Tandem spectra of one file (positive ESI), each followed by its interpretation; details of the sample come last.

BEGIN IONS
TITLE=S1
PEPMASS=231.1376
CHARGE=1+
55.9962 4
70.0655 7
72.0807 7
105.0701 8 C8H9+ loss of C7H10O2
119.0852 8 C9H11+ loss of C6H8O2
161.1320 24 C12H17+ loss of C3H2O2
171.1168 11 C13H15+ loss of C2H4O2
185.1321 15 C14H17+ loss of CH2O2
189.1272 100 C13H17O+ loss of C2H2O
190.1298 7
203.1421 13 C14H19O+ loss of CO
231.1373 87 C15H19O2+ (precursor)
END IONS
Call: Composition C15H19O2+; not identified further. Estimated probability 1.00. RT = 178 s

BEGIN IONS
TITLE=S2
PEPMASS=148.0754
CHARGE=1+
55.0181 1 C3H3O+ loss of C6H7N
82.9608 1
84.0444 2 C4H6NO+ loss of C5H4
84.0806 3
88.9525 1
89.9397 1
91.0541 1 C7H7+ loss of C2H3NO
94.0651 1 C6H8N+ loss of C3H2O
97.0074 1
105.0696 1 C8H9+ loss of HNCO
106.0651 13 C7H8N+ loss of C2H2O
107.9502 1
120.0804 2 C8H10N+ loss of CO
130.0281 1
130.0493 1
130.0644 4 C9H8N+ loss of H2O
130.9665 2
148.0754 100 C9H10NO+ (precursor)
END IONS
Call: Composition C9H10NO+; not identified further. Estimated probability 1.00. RT = 178 s.
Chance of each structure for C9H9NO [M+H]+: 0.38 O=C1CCc2ccccc2N1; 0.05 2,3-dihydro-1H-quinolin-4-one, O=C1CCNc2ccccc21; 0.57 other

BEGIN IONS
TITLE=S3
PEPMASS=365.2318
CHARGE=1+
81.0701 13 C6H9+
107.0854 10 C8H11+
131.0853 10 C10H11+
145.1007 10 C11H13+
157.1007 11 C12H13+
159.1165 11 C12H15+
169.1007 8 C13H13+ loss of C8H20O5
239.1793 12 C18H23+ loss of C3H10O5
251.1796 13 C19H23+ loss of C2H10O5
257.1898 9
265.1938 15 C20H25+ loss of CH8O5
283.2044 10
293.1892 19 C21H25O+ loss of H8O4
311.1997 100 C21H27O2+ loss of 3 H2O
312.2037 15
329.2102 27 C21H29O3+ loss of 2 H2O
347.2209 26 C21H31O4+ loss of H2O
365.2330 28 C21H33O5+ (precursor)
END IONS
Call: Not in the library, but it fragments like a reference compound (CC(CCC(=O)O)C1CCC2C3C(=O)C(O)C4CC(O)CCC4(C)C3CCC12C) offset by -42.0470 = -C3H6. Formula C21H32O5, [M+H]+. The link is tentative. RT = 183 s

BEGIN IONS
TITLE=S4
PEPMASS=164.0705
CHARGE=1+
136.0754 100 C8H10NO+ loss of CO
137.0798 4
140.0712 4
164.0702 27 C9H10NO2+ (precursor)
END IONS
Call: Composition C9H10NO2+; not identified further. Estimated probability 0.99. RT = 187 s

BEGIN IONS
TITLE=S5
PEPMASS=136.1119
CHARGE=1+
76.9329 1
79.0543 1 C6H7+ loss of C3H7N
81.0700 2 C6H9+ loss of C3H5N
91.0541 5 C7H7+ loss of C2H7N
93.0695 2 C7H9+ loss of C2H5N
107.0849 1 C8H11+ loss of CH3N
108.0802 1 C7H10N+ loss of C2H4
109.0642 1
115.9168 1
121.0884 6 C8H11N+•
126.0544 1
136.1118 100 C9H14N+ (precursor)
END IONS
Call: Composition C9H14N+; not identified further. Estimated probability 1.00. RT = 187 s

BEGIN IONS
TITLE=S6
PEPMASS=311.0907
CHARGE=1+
107.0488 5 C7H7O+
145.0643 3
210.0666 2
211.0757 11 C14H11O2+ loss of C4H4O3
219.0811 5
221.0955 2
237.0906 6 C16H13O2+ loss of C2H2O3
247.0748 100 C17H11O2+ loss of CH2O2 + H2O
248.0774 11
249.0903 6 C17H13O2+ loss of CH2O3
265.0859 14 C17H13O3+ loss of CH2O2
293.0799 3
311.0903 90 C18H15O5+ (precursor)
END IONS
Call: Ion C18H15O5+, likely [M+H]+ of C18H14O5; structure open. Estimated probability 0.97. RT = 191 s

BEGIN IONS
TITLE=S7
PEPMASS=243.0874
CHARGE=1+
172.0865 20 C10H10N3+ loss of C2HNO2
173.0890 1
174.1020 1
190.0971 1
198.0651 3 C11H8N3O+ loss of CH3NO
200.0814 4 C11H10N3O+ loss of HNCO
216.0763 17 C11H10N3O2+ loss of HCN
218.0919 1
243.0870 100 C12H11N4O2+ (precursor)
END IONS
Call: C12H10N4O2, seen as [M+H]+. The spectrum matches lumichrome, Cc1cc2nc3[nH]c(=O)[nH]c(=O)c3nc2cc1C (MSI level 2). RT = 193 s

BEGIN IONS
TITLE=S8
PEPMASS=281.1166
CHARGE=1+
107.0489 85 C7H7O+ loss of C11H10O2
108.0523 3
133.0645 25 C9H9O+ loss of C9H8O2
145.0645 16 C10H9O+ loss of C8H8O2
159.0803 4 C11H11O+ loss of C7H6O2
161.0594 20 C10H9O2+ loss of C8H8O
175.0751 2
187.0749 32 C12H11O2+ loss of C6H6O
188.0783 2
221.0956 2
235.1112 4 C17H15O+ loss of CH2O2
239.1056 8 C16H15O2+ loss of C2H2O
245.0959 2
263.1059 34 C18H15O2+ loss of H2O
264.1089 3
281.1163 100 C18H17O3+ (precursor)
END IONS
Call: Composition C18H17O3+; not identified further. Estimated probability 1.00. RT = 195 s

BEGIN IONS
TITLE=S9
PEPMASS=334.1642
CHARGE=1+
62.0617 5
63.9082 5
83.1139 6
107.0489 42 C7H7O+
133.0644 73 C9H9O+
159.0799 6 C11H11O+ loss of C7H13NO4
187.0751 25 C12H11O2+ loss of C6H13NO3
205.0854 9 C12H13O3+ loss of C6H11NO2
227.0489 8
263.1070 11 C18H15O2+ loss of H9NO3
281.1163 100 C18H17O3+ loss of 2 H2O + NH3
282.1179 8
END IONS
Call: Ion C18H24NO5+, likely [M+NH4]+ of C18H20O5; structure open. Estimated probability 0.96. RT = 195 s

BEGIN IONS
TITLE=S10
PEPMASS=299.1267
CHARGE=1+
107.0490 83 C7H7O+ from *Cc1cccc(O)c1
131.0493 3
133.0647 46 C9H9O+ loss of C9H10O3
145.0647 25 C10H9O+ loss of C8H10O3
159.0803 4 C11H11O+ loss of C7H8O3
161.0595 19 C10H9O2+ loss of C8H10O2
179.0696 4 C10H11O3+ loss of C8H8O
187.0745 28 C12H11O2+ loss of C6H8O2
235.1117 4 C17H15O+ loss of CH2O2 + H2O
239.1060 7 C16H15O2+ loss of C2H4O2
253.0852 4
257.0798 4
263.1060 98 C18H15O2+ loss of 2 H2O
264.1106 5
271.0956 6
281.1162 100 C18H17O3+ loss of H2O
282.1203 12
299.1277 6 C18H19O4+ (precursor)
END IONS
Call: [M+H]+ of Enterolactone (C18H18O4); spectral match. O=C1OCC(Cc2cccc(O)c2)C1Cc1cccc(O)c1. RT = 196 s

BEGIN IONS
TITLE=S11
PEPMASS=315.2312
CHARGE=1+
81.0699 6 C6H9+
85.0647 14 C5H9O+
105.0698 6 C8H9+
107.0854 11 C8H11+
133.1010 6 C10H13+ loss of C11H18O2
145.1011 11 C11H13+ loss of C10H18O2
147.1164 11 C11H15+ loss of C10H16O2
157.1012 9 C12H13+ loss of C9H18O2
159.1165 14 C12H15+ loss of C9H16O2
183.1168 6 C14H15+ loss of C7H16O2
195.1160 6
215.1429 11 C15H19O+ loss of C6H12O
223.1479 13
251.1783 25 C19H23+ loss of C2H8O2
269.1892 16 C19H25O+ loss of C2H6O
279.2091 23
297.2200 48 C21H29O+ loss of H2O
315.2311 100 C21H31O2+ (precursor)
END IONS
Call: Composition C21H31O2+; not identified further. Likely class: Steroids and steroid derivatives. Estimated probability 1.00. RT = 197 s.
Chance of each structure: 0.23 7-Dehydropregnenolone, CC(=O)C1CCC2C3=CC=C4CC(O)CCC4(C)C3CCC12C as [M+H]+; 0.14 Alfaxalone, CC(=O)C1CCC2C3CCC4CC(O)CCC4(C)C3C(=O)CC12C as [M+H-H2O]+; 0.03 7alpha-hydroxypregnenolone, CC(=O)C1CCC2C3C(O)C=C4CC(O)CCC4(C)C3CCC12C as [M+H-H2O]+; 0.60 other

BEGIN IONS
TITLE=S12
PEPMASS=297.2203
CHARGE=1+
85.0647 33 C5H9O+
95.0851 6 C7H11+
121.1006 7 C9H13+ loss of C12H16O
131.0853 10 C10H11+ loss of C11H18O
143.0853 8 C11H11+ loss of C10H18O
145.1012 12 C11H13+ loss of C10H16O
157.1019 11 C12H13+ loss of C9H16O
159.1169 16 C12H15+ loss of C9H14O
171.1165 7 C13H15+ loss of C8H14O
197.1319 9 C15H17+ loss of C6H12O
209.1323 7 C16H17+ loss of C5H12O
215.1429 10 C15H19O+ loss of C6H10
223.1479 16 C17H19+ loss of C4H10O
232.9278 9
239.1794 12 C18H23+ loss of C3H6O
253.1953 7 C19H25+ loss of C2H4O
279.2097 27 C21H27+ loss of H2O
297.2202 100 C21H29O+ (precursor)
END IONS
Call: Composition C21H29O+; not identified further. Estimated probability 0.96. RT = 197 s

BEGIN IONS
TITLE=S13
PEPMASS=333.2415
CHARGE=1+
81.0701 19 C6H9+
85.0648 27 C5H9O+
95.0853 19 C7H11+
107.0849 10 C8H11+
109.1013 20 C8H13+
119.0851 15 C9H11+
121.1011 17 C9H13+
159.1166 19 C12H15+ loss of C9H18O3
189.1268 8
215.1432 9 C15H19O+ loss of C6H14O2
223.1484 21
269.2247 10
279.2093 44 C21H27+ loss of 3 H2O
297.2205 100 C21H29O+ loss of 2 H2O
298.2233 10
315.2310 88 C21H31O2+ loss of H2O
316.2341 9
333.2432 91 C21H33O3+ (precursor)
END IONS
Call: Formula C21H32O3, ion [M+H]+. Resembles Alfaxalone (CC(=O)C1CCC2C3CCC4CC(O)CCC4(C)C3C(=O)CC12C) but not peak for peak; possibly an isomer. RT = 198 s

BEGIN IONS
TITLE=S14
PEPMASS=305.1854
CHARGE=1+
95.0856 3
108.0808 3
120.0806 2
124.0751 3
126.0915 3
138.0910 12 C8H12NO+ loss of C9H13NO2
166.0862 17 C9H12NO2+ loss of C8H13NO
168.1021 3
180.1015 100 C10H14NO2+ loss of C7H11NO
181.1051 7
245.1639 13 C15H21N2O+ loss of C2H4O2
305.1856 4 C17H25N2O3+ (precursor)
END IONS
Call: Composition C17H25N2O3+; not identified further. Estimated probability 0.98. RT = 201 s

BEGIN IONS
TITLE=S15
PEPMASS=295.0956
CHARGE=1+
183.0800 1
193.1006 1
197.0950 2 C14H13O+ loss of C4H2O3
207.0798 1
210.0661 2
211.0747 2 C14H11O2+ loss of C4H4O2
221.0956 5 C16H13O+ loss of C2H2O3
225.0906 16 C15H13O2+ loss of C3H2O2
239.1059 2 C16H15O2+ loss of C2O2
249.0905 13 C17H13O2+ loss of CH2O2
250.0939 1
253.0853 23 C16H13O3+ loss of C2H2O
254.0878 2
267.1009 25 C17H15O3+ loss of CO
268.1045 2
271.0966 1
277.0848 7 C18H13O3+ loss of H2O
295.0955 100 C18H15O4+ (precursor)
END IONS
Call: Composition C18H15O4+; not identified further. Estimated probability 1.00. RT = 203 s

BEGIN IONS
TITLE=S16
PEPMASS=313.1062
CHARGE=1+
207.0798 6 C15H11O+ loss of C3H6O4
211.0748 7 C14H11O2+ loss of C4H6O3
221.0957 6 C16H13O+ loss of C2H4O4
223.0732 3
225.0908 41 C15H13O2+ loss of C3H4O3
226.0941 4
239.1060 5 C16H15O2+ loss of C2H2O3
249.0907 15 C17H13O2+ loss of CH2O2 + H2O
253.0853 89 C16H13O3+ loss of C2H4O2
254.0891 9
267.1010 31 C17H15O3+ loss of CH2O2
268.1060 2
271.0952 6 C16H15O4+ loss of C2H2O
277.0855 10 C18H13O3+ loss of 2 H2O
295.0956 100 C18H15O4+ loss of H2O
296.0988 14
313.1059 76 C18H17O5+ (precursor)
END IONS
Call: Ion C18H17O5+, likely [M+H]+ of C18H16O5; structure open. Estimated probability 0.90. RT = 203 s

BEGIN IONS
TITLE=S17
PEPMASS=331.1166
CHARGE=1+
86.0966 5
107.0501 5
107.0854 7 C8H11+
221.0957 16 C16H13O+ loss of C2H6O5
225.0914 11 C15H13O2+ loss of C3H6O4
249.0912 28 C17H13O2+ loss of CH6O4
253.0856 10 C16H13O3+ loss of C2H6O3
267.1009 45 C17H15O3+ loss of CH2O2 + H2O
271.0933 7
295.0956 100 C18H15O4+ loss of 2 H2O
296.0993 9
301.7729 6
END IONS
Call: Ion C18H19O6+, likely [M+H]+ of C18H18O6; structure open. Estimated probability 0.90. RT = 204 s.
Chance of each structure for C18H18O6 [M+H]+: 0.26 O=C(O)CCc1ccc(O)c(-c2cc(CCC(=O)O)ccc2O)c1; 0.08 O=C(O)CCc1ccc(Oc2cc(CCC(=O)O)ccc2O)cc1; 0.66 other

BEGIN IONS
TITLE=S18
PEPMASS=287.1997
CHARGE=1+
95.0851 5 C7H11+ loss of C12H16O2
105.0697 9 C8H9+ loss of C11H18O2
107.0862 5 C8H11+ loss of C11H16O2
107.0959 5
121.1006 7 C9H13+ loss of C10H14O2
145.1010 7 C11H13+ loss of C8H14O2
147.1166 7 C11H15+ loss of C8H12O2
149.9551 5
227.1813 5
269.1887 37 C19H25O+ loss of H2O
287.1999 100 C19H27O2+ (precursor)
END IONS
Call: Ion C19H27O2+, likely [M+H]+ of C19H26O2; structure open. Likely class: Steroids and steroid derivatives. Estimated probability 0.79. RT = 207 s.
Chance of each structure: 0.05 1 androstenedione, CC12CCC3C(CCC4CC(=O)C=CC43C)C1CCC2=O as [M+H]+; 0.05 11-Ketoandrosterone, CC12CC(=O)C3C(CCC4CC(O)CCC43C)C1CCC2=O as [M+H-H2O]+; 0.90 other

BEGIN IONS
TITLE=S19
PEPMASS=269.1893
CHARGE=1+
62.9561 4
81.0703 6 C6H9+ loss of C13H16O
85.0652 6 C5H9O+ loss of C14H16
93.0703 6 C7H9+ loss of C12H16O
105.0700 19 C8H9+ loss of C11H16O
119.0862 7 C9H11+ loss of C10H14O
131.0857 5 C10H11+ loss of C9H14O
143.0863 7 C11H11+ loss of C8H14O
145.1012 7 C11H13+ loss of C8H12O
195.1163 6 C15H15+ loss of C4H10O
251.1796 25 C19H23+ loss of H2O
251.9529 5
269.1890 100 C19H25O+ (precursor)
END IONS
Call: Composition C19H25O+; not identified further. Estimated probability 0.99. RT = 207 s

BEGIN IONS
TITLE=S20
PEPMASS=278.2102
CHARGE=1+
55.0547 11 C4H7+
80.9481 3
93.0705 3 C7H9+ loss of C10H19NO2
101.0598 11 C5H9O2+ loss of C12H19N
115.0394 2
121.1007 3 C9H13+ loss of C8H15NO2
178.1587 49 C12H20N+ loss of C5H8O2
179.1625 3
193.8698 2
278.2107 100 C17H28NO2+ (precursor)
END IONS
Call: Composition C17H28NO2+; not identified further. Estimated probability 1.00. RT = 211 s

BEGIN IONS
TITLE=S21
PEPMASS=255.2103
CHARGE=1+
81.0699 5 C6H9+ loss of C13H18
93.0699 5 C7H9+ loss of C12H18
95.0853 5 C7H11+ loss of C12H16
105.0693 6 C8H9+ loss of C11H18
107.0850 4 C8H11+ loss of C11H16
133.1011 4 C10H13+ loss of C9H14
143.0853 3 C11H11+ loss of C8H16
145.1010 8 C11H13+ loss of C8H14
147.1166 14 C11H15+ loss of C8H12
159.1164 15 C12H15+ loss of C7H12
165.9858 4
173.1328 8 C13H17+ loss of C6H10
199.1477 5 C15H19+ loss of C4H8
232.9279 6
233.2726 3
250.9389 4
255.2101 100 C19H27+ (precursor)
END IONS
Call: Composition C19H27+; not identified further. Likely class: Steroids and steroid derivatives. Estimated probability 1.00. RT = 212 s

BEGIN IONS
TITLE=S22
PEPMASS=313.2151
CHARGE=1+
81.0699 5 C6H9+
85.0647 49 C5H9O+
105.0696 4 C8H9+
107.0853 12 C8H11+
119.0850 4 C9H11+ loss of C12H18O2
121.1010 9 C9H13+ loss of C12H16O2
133.1011 9 C10H13+ loss of C11H16O2
145.1009 5 C11H13+ loss of C10H16O2
157.1013 5 C12H13+ loss of C9H16O2
171.1167 4 C13H15+ loss of C8H14O2
225.1628 10 C17H21+ loss of C4H8O2
231.1376 10 C15H19O2+ loss of C6H10
239.1425 5 C17H19O+ loss of C4H10O
253.1947 5 C19H25+ loss of C2H4O2
285.1843 43 C19H25O2+ loss of C2H4
295.0960 12
295.2050 18 C21H27O+ loss of H2O
313.2151 100 C21H29O2+ (precursor)
END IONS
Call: Composition C21H29O2+; not identified further. Likely class: Steroids and steroid derivatives. Estimated probability 1.00. RT = 213 s

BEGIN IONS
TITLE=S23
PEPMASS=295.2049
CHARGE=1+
81.0701 8 C6H9+
95.0851 17 C7H11+
135.1167 6 C10H15+ loss of C11H12O
145.1008 7 C11H13+ loss of C10H14O
157.1013 6 C12H13+ loss of C9H14O
183.1172 7 C14H15+ loss of C7H12O
207.1170 6 C16H15+ loss of C5H12O
211.1479 9 C16H19+ loss of C5H8O
221.1329 7 C17H17+ loss of C4H10O
225.1632 6 C17H21+ loss of C4H6O
235.1480 6 C18H19+ loss of C3H8O
237.1635 10 C18H21+ loss of C3H6O
239.1425 20 C17H19O+ loss of C4H8
251.1770 6
254.0936 6
263.1043 8
277.1939 10 C21H25+ loss of H2O
295.2046 100 C21H27O+ (precursor)
END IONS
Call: Composition C21H27O+; not identified further. Estimated probability 0.99. RT = 214 s

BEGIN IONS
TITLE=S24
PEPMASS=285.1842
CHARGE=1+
95.1202 5
107.0852 10 C8H11+ loss of C11H14O2
121.0644 6 C8H9O+ loss of C11H16O
131.0843 7 C10H11+ loss of C9H14O2
143.0847 8 C11H11+ loss of C8H14O2
147.0438 32 C9H7O2+ loss of C10H18
148.0462 7
159.0805 9 C11H11O+ loss of C8H14O
159.1172 6 C12H15+ loss of C7H10O2
163.9349 6
169.1017 8 C13H13+ loss of C6H12O2
173.0956 7 C12H13O+ loss of C7H12O
176.8759 5
183.1168 10 C14H15+ loss of C5H10O2
197.1318 7 C15H17+ loss of C4H8O2
225.1638 48 C17H21+ loss of C2H4O2
267.1766 7
285.1841 100 C19H25O2+ (precursor)
END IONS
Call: Composition C19H25O2+; not identified further. Estimated probability 0.99. RT = 215 s

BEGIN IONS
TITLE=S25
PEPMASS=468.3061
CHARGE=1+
95.0605 3
110.0713 64 C5H8N3+
118.9492 3
156.0765 100 C6H10N3O2+
157.0800 5
226.0211 3
291.2113 3
346.4210 3
423.3087 3
468.3045 35 C24H42N3O6+ (precursor)
END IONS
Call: Ion C24H42N3O6+, likely [M+H]+ of C24H41N3O6; structure open. Likely class: Carboxylic acids and derivatives. Estimated probability 0.96. RT = 215 s

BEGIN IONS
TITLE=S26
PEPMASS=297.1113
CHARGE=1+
105.0699 6 C8H9+ loss of C10H8O4
107.0490 3 C7H7O+ loss of C11H10O3
123.0434 3 C7H7O2+ loss of C11H10O2
133.0646 100 C9H9O+ loss of C9H8O3
134.0677 2
149.0591 13 C9H9O2+ loss of C9H8O2
165.0543 10 C9H9O3+ loss of C9H8O
214.9178 2
232.9284 9
250.9387 2
261.0889 3
279.1001 9 C18H15O3+ loss of H2O
297.1110 24 C18H17O4+ (precursor)
END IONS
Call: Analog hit: Enterolactone | O=C1OCC(Cc2cccc(O)c2)C1Cc1cccc(O)c1 | [M+H-H2O]+ | delta +15.9949 | +O. That gives C18H17O4+. Reads as an extra oxygen (hydroxylated or oxidized form). Treat the relationship as a lead only. RT = 215 s

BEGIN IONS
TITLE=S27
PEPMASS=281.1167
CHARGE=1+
107.0492 5 C7H7O+ loss of C11H10O2
133.0646 100 C9H9O+ loss of C9H8O2
134.0678 2
149.0591 11 C9H9O2+ loss of C9H8O
245.0972 8
263.1056 18 C18H15O2+ loss of H2O
281.1164 29 C18H17O3+ (precursor)
END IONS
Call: Composition C18H17O3+; not identified further. Likely class: Furanoid lignans. Estimated probability 0.98. RT = 216 s.
Chance of each structure for C18H18O4 [M+H-H2O]+: 0.30 Enterolactone, O=C1OCC(Cc2cccc(O)c2)C1Cc1cccc(O)c1; 0.70 other

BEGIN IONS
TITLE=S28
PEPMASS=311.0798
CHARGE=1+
68.0497 6
92.0492 5 C6H6N+
108.0442 40 C6H6NO+
110.0597 2 C6H8NO+
127.0498 3 C5H7N2O2+ loss of C7H8N2O2S
154.0609 4 C6H8N3O2+ loss of C6H7NO2S
155.0687 5
156.0111 68 C6H6NO2S+ loss of C6H9N3O2
156.0766 86 C6H10N3O2+ loss of C6H5NO2S
157.0148 2
157.0805 3
173.0580 3
218.0228 13 C6H8N3O4S+ loss of C6H7N
230.0796 3
236.0330 2
245.1028 18 C12H13N4O2+ loss of H2O2S
311.0799 100 C12H15N4O4S+ (precursor)
END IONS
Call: C12H14N4O4S, seen as [M+H]+. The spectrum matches Sulfadimethoxine, O=S(=O)(Nc1cc(OC)nc(OC)n1)c1ccc(N)cc1 (MSI level 2). Could also be Sulfadoxine (COc1ncnc(NS(=O)(=O)c2ccc(N)cc2)c1OC). RT = 218 s

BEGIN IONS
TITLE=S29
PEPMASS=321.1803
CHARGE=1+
55.0547 10 C4H7+
83.0854 24 C6H11+
108.0806 59 C7H10N+
126.0911 47 C7H12NO+ loss of C10H13NO3
134.0966 3
136.0754 19 C8H10NO+ loss of C9H15NO3
150.0912 83 C9H12NO+ loss of C8H13NO3
168.1016 100 C9H14NO2+ loss of C8H11NO2
169.1052 4
178.0860 54 C10H12NO2+ loss of C7H13NO2
196.0964 24 C10H14NO3+ loss of C7H11NO
233.1645 3
261.1590 4 C15H21N2O2+ loss of C2H4O2
275.1746 34 C16H23N2O2+ loss of CH2O2
285.1585 4
293.1848 4
303.1698 28 C17H23N2O3+ loss of H2O
321.1791 5 C17H25N2O4+ (precursor)
END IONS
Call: Ion C17H25N2O4+, likely [M+H]+ of C17H24N2O4; structure open. Estimated probability 0.92. RT = 219 s

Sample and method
Organism or sample type: Rattus
Instrument: Q Exactive
Preparation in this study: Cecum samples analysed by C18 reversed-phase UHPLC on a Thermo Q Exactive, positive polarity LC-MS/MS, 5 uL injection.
Material: cecum
Method: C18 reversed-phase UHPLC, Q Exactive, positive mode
Title: SEED - Rat Cecum
Repository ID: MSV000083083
